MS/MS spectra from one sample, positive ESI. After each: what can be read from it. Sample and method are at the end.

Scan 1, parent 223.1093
Tall (> 30 %):
105.032 [C7H5O+] / 145.063 [C10H9O+ (C6H6 lost)] / 205.099 [C16H13+ (H2O lost)] / 223.109 [C16H15O+ precursor]
Medium (10–30 %):
117.069 [C9H9+]
Short (≤ 10 %):
91.053 [C7H7+] / 131.048 / 164.956 / 190.076 / 203.083 / 204.091 / 207.030
Result: C16H15O+; most likely C16H14O as [M+H]+. No structure assigned. Confidence 0.92. Retention time: 9.7 min.
Candidates for C16H14O [M+H]+, with the chance of each: Dypnone, CC(=CC(=O)c1ccccc1)c1ccccc1: 27% | 2-methyl-1,3-diphenylprop-2-en-1-one, CC(=Cc1ccccc1)C(=O)c1ccccc1: 4% | not listed: 69%

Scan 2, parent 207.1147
Tall (> 30 %):
129.068 [C10H9+ (C6H6 lost)] / 207.114 [C16H15+ precursor]
Medium (10–30 %):
91.053 [C7H7+]
Short (≤ 10 %):
164.928 / 165.000 / 165.111 / 178.076 / 179.084 [C14H11+ (C2H4 lost)] / 189.161
Result: The ion is C16H15+. Confidence 1.00. Retention time: 11.8 min.

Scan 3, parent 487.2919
Tall (> 30 %):
375.168 [C21H28O4P+]
Medium (10–30 %):
319.105 [C17H20O4P+] / 431.229 [C25H36O4P+ (C4H8 lost)]
Short (≤ 10 %):
219.112
Result: C29H44O4P+; most likely C29H43O4P as [M+H]+. No structure assigned. Class: Organic phosphoric acids and derivatives. Confidence 0.92. Retention time: 12.4 min.
Candidates for C29H43O4P [M+H]+, with the chance of each: CC(C)(C)c1cc2c(c(C(C)(C)C)c1)OP(=O)(O)Oc1c(cc(C(C)(C)C)cc1C(C)(C)C)C2: 47% | CC(C)(C)c1ccc2c(C(C)(C)C)c1Cc1c(C(C)(C)C)ccc(c1C(C)(C)C)OP(=O)(O)O2: 4% | COP1(=O)Oc2c(cc(C(C)(C)C)cc2C(C)(C)C)-c2cc(C(C)(C)C)cc(C(C)(C)C)c2O1: 4% | CC(C)(C)c1cc2c(c(C(C)(C)C)c1)Cc1c(cc(C(C)(C)C)cc1C(C)(C)C)OP(=O)(O)O2: 4% | not listed: 41%

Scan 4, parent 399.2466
Tall (> 30 %):
199.071 [C6H16O5P+]
Medium (10–30 %):
101.095 [C6H13O+] / 143.009 [C2H8O5P+] / 299.158 [C12H28O6P+]
Short (≤ 10 %):
98.983 [H4O4P+] / 111.043 / 124.998 [C2H6O4P+] / 243.097
Result: [M+H]+ of C18H39O7P: Tri(butoxyethyl)phosphate, CCCCOCCOP(=O)(OCCOCCCC)OCCOCCCC, or an isomer much like it. Class: Organic phosphoric acids and derivatives. Confidence 0.91. Retention time: 13.1 min.
Candidates for C18H39O7P [M+H]+, with the chance of each: Tri(butoxyethyl)phosphate, CCCCOCCOP(=O)(OCCOCCCC)OCCOCCCC: 46% | not listed: 54%

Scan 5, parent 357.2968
Tall (> 30 %):
105.032 [C7H5O+] / 115.038 [C5H7O3+] / 316.854
Medium (10–30 %):
117.068 [C9H9+] / 237.125 / 267.964 / 287.003 / 324.985 / 326.849 / 341.013
Short (≤ 10 %):
91.053 [C7H7+] / 99.059 / 117.013 / 122.115 / 148.005 / 168.087 / 183.018 / 227.922 / 283.319 / 345.205 / 357.297 [C21H41O4+ precursor]
Result: C21H41O4+; most likely C21H40O4 as [M+H]+. No structure assigned. Class: Fatty Acyls. Confidence 0.94. Retention time: 13.6 min.

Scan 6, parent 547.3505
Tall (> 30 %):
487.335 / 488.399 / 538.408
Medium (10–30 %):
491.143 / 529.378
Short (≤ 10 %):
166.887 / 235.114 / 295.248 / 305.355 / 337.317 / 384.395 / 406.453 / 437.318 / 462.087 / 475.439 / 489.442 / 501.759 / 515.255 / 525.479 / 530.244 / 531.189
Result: Unknown. Retention time: 13.9 min.

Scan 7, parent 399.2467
Tall (> 30 %):
143.009 [C2H8O5P+] / 199.070 [C6H16O5P+]
Medium (10–30 %):
98.983 / 101.095 / 299.158 [C12H28O6P+]
Short (≤ 10 %):
111.043 / 124.998 [C2H6O4P+] / 129.053 / 243.097 [C8H20O6P+]
Result: [M+H]+ of C18H39O7P. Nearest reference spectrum Tri(butoxyethyl)phosphate, CCCCOCCOP(=O)(OCCOCCCC)OCCOCCCC; the fit is partial, so an isomer is as likely. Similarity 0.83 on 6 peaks. Retention time: 14.2 min.

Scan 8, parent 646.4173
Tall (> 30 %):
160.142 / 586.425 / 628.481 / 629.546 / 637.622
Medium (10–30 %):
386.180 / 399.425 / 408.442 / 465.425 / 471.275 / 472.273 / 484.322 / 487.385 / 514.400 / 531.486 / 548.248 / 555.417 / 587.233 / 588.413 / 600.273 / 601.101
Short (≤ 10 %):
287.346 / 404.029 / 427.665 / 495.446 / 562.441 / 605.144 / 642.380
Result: Unassigned. Retention time: 14.6 min.

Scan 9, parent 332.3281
Tall (> 30 %):
119.084 [C9H11+] / 212.235 [C14H30N+] / 332.328 [C23H42N+ precursor]
Result: The ion is C23H42N+. Class: Benzene and substituted derivatives. Confidence 1.00. Retention time: 16.3 min.

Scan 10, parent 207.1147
Tall (> 30 %):
91.053 [C7H7+] / 129.068 [C10H9+ (C6H6 lost)] / 207.114 [C16H15+ precursor]
Result: The ion is C16H15+. Confidence 0.99. Retention time: 16.5 min.

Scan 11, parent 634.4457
Tall (> 30 %):
133.084 [C6H13O3+] / 247.203 [C17H27O+] / 291.229 [C19H31O2+]
Medium (10–30 %):
121.063 [C8H9O+] / 147.079 [C10H11O+] / 165.089 [C10H13O2+] / 177.110 [C8H17O4+] / 209.115 [C12H17O3+]
Short (≤ 10 %):
109.100 / 131.069 [C6H11O3+] / 135.079 [C9H11O+] / 149.094 [C10H13O+] / 163.110 [C11H15O+] / 191.104 [C12H15O2+] / 193.120 / 273.218 [C19H29O+] / 335.253
Result: [M+NH4]+ of C33H60O10: Nonoxynol-9, CCCCCCCCCc1ccc(OCCOCCOCCOCCOCCOCCOCCOCCOCCO)cc1, or an isomer much like it. Class: Phenol ethers. Confidence 1.00. Retention time: 16.6 min.
Candidates for C33H60O10 [M+NH4]+, with the chance of each: Nonoxynol-9, CCCCCCCCCc1ccc(OCCOCCOCCOCCOCCOCCOCCOCCOCCO)cc1: 33% | CCC(C)CC(C)(CC)c1ccc(OCCOCCOCCOCCOCCOCCOCCOCCOCCO)cc1: 6% | CCC(C)CCC(CC)c1ccc(OCCOCCOCCOCCOCCOCCOCCOCCOCCO)cc1: 5% | CCCCCCC(C)(C)c1ccc(OCCOCCOCCOCCOCCOCCOCCOCCOCCO)cc1: 4% | not listed: 52%

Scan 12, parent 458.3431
Tall (> 30 %):
121.063 [C8H9O+] / 133.084 / 165.089 [C10H13O2+] / 209.115 [C12H17O3+] / 247.203 [C17H27O+] / 291.229 / 315.177 [C16H27O6+]
Medium (10–30 %):
147.079 [C10H11O+] / 177.110
Short (≤ 10 %):
93.069 [C7H9+] / 163.111 / 227.125 [C12H19O4+] / 271.150 [C14H23O5+] / 441.319
Result: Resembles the [M+NH4]+ spectrum of MG 18:3 (m/z 370.2952); the precursor differs by +C4H8O2. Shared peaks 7, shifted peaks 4. That gives C25H44O6 ([M+NH4]+). The formula is firmer than the structure. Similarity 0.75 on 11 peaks. Retention time: 17.2 min.

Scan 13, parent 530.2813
Tall (> 30 %):
103.038 [C4H7O3+] / 157.048 [C7H9O4+] / 389.264 [C24H37O4+]
Medium (10–30 %):
91.053 [C7H7+] / 95.085 [C7H11+] / 105.069 [C8H9+] / 119.084 [C9H11+] / 121.100 [C9H13+] / 131.084 [C10H11+] / 133.100 [C10H13+] / 203.177 [C15H23+] / 269.224 [C20H29+] / 330.276 [C22H36NO+]
Short (≤ 10 %):
93.069 [C7H9+] / 107.084 [C8H11+] / 109.100 [C8H13+] / 117.069 [C9H9+] / 123.116 / 135.115 [C10H15+] / 145.100 [C11H13+] / 147.115 [C11H15+] / 157.099 [C12H13+] / 161.131 [C12H17+] / 171.115 [C13H15+] / 175.146 [C13H19+] / 185.130 [C14H17+] / 225.110 [C12H17O4+] / 226.044
Result: C26H45NO8P+; most likely C26H44NO8P as [M+H]+. No structure assigned. Confidence 0.98. Retention time: 17.4 min.
Candidates for C26H44NO8P [M+H]+, with the chance of each: CCCCCC=CCC=CCC=CCC=CCCCC(=O)OCC(COP(=O)(O)OCCN)OC=O (in silico): 7% | CCCCCC=CCC=CCC=CCC=CCCCC(=O)OC(COC=O)COP(=O)(O)OCCN (in silico): 6% | not listed: 87%

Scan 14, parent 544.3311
Tall (> 30 %):
146.980 [C2H5NaO4P+] / 339.285 [C21H39O3+] / 485.258 [C23H43NaO7P+ (C3H9N lost)]
Medium (10–30 %):
104.106 [C5H14NO+] / 544.330 [C26H52NNaO7P+ precursor]
Short (≤ 10 %):
187.094 [C9H15O4+] / 283.260 [C18H35O2+] / 361.267 [C21H38NaO3+]
Result: C26H52NNaO7P+; most likely C26H52NO7P as [M+Na]+. No structure assigned. Class: Glycerophospholipids. Confidence 0.99. Retention time: 19.4 min.

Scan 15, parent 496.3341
Tall (> 30 %):
104.106 [C5H14NO+] / 184.071 [C5H15NO4P+]
Medium (10–30 %):
105.109 / 185.075 / 479.327
Short (≤ 10 %):
364.015
Result: Fragments are those of a lysophosphatidylcholine. Mass fits LPC 16:0, C24H50NO7P, as [M+H]+. Retention time: 19.7 min.

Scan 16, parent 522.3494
Tall (> 30 %):
104.106 [C5H14NO+] / 184.071 [C5H15NO4P+]
Medium (10–30 %):
522.349 [C26H53NO7P+ precursor]
Short (≤ 10 %):
504.339 [C26H51NO6P+ (H2O lost)]
Result: Lipid: LPC 18:1 (C26H52NO7P, [M+H]+). Retention time: 20.2 min.

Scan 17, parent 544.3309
Tall (> 30 %):
104.106 [C5H14NO+] / 485.258 [C23H43NaO7P+ (C3H9N lost)]
Medium (10–30 %):
146.980 [C2H5NaO4P+]
Short (≤ 10 %):
339.286 [C21H39O3+] / 544.330 [C26H52NNaO7P+ precursor]
Result: C26H52NNaO7P+; most likely C26H52NO7P as [M+Na]+. No structure assigned. Class: Glycerophospholipids. Confidence 0.96. Retention time: 20.4 min.

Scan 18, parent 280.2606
Tall (> 30 %):
245.224 [C18H29+ (H2O + NH3 lost)] / 263.234 [C18H31O+ (NH3 lost)] / 280.261 [C18H34NO+ precursor]
Short (≤ 10 %):
95.085 [C7H11+] / 97.100 [C7H13+] / 109.100 [C8H13+] / 114.090 [C6H12NO+] / 121.100 [C9H13+] / 123.116 [C9H15+] / 128.106 [C7H14NO+] / 133.100 [C10H13+] / 135.116 [C10H15+] / 137.131 [C10H17+] / 142.121 [C8H16NO+] / 147.115 [C11H15+] / 149.131 [C11H17+] / 151.146 [C11H19+] / 156.137 [C9H18NO+] / 161.131 / 163.146 [C12H19+] / 165.162 [C12H21+] / 170.152 [C10H20NO+] / 175.146 / 179.177 [C13H23+] / 184.167 [C11H22NO+ (C7H12 lost)] / 189.162 / 198.183 [C12H24NO+ (C6H10 lost)] / 221.224 [C16H29+ (C2H5NO lost)]
Result: The ion is C18H34NO+. Class: Fatty Acyls. Confidence 1.00. Retention time: 21.0 min.

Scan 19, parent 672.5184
Tall (> 30 %):
133.085 [C6H13O3+]
Medium (10–30 %):
117.090 [C6H13O2+] / 177.110 [C8H17O4+]
Short (≤ 10 %):
97.100 [C7H13+] / 111.116 [C8H15+] / 131.069 / 221.136 / 285.275
Result: C34H74NO11+; most likely C34H70O11 as [M+NH4]+. No structure assigned. Class: Organooxygen compounds. Confidence 0.95. Retention time: 22.2 min.
Candidates for C34H70O11 [M+NH4]+, with the chance of each: CCCCCCCCCCCCCCOCCOCCOCCOCCOCCOCCOCCOCCOCCOCCO: 49% | not listed: 51%

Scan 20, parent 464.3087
Tall (> 30 %):
292.297 [C20H38N+] / 310.307 [C20H40NO+]
Medium (10–30 %):
390.273 [C20H41NO4P+ (C3H6O2 lost)] / 446.298 [C23H45NO5P+ (H2O lost)] / 464.307 [C23H47NO6P+ precursor]
Short (≤ 10 %):
155.009
Result: [M+H]+ of LPE O-18:2, C23H46NO6P. Confidence 0.95. Retention time: 22.8 min.

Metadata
Source: Homo sapiens
MS platform: LTQ Orbitrap Velos
Study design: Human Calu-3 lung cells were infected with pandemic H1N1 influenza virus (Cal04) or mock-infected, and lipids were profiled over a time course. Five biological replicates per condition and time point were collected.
Sample metadata: material: cultured lung cells, lipid extract; treatment: pandemic H1N1 influenza virus (Cal04); method: lipidomics LC-MS/MS, positive mode, C18 column, LTQ Orbitrap Velos; time: 12 h; strain: Calu-3; extract: MPLEx chloroform/methanol, organic phase (lipids)
Study: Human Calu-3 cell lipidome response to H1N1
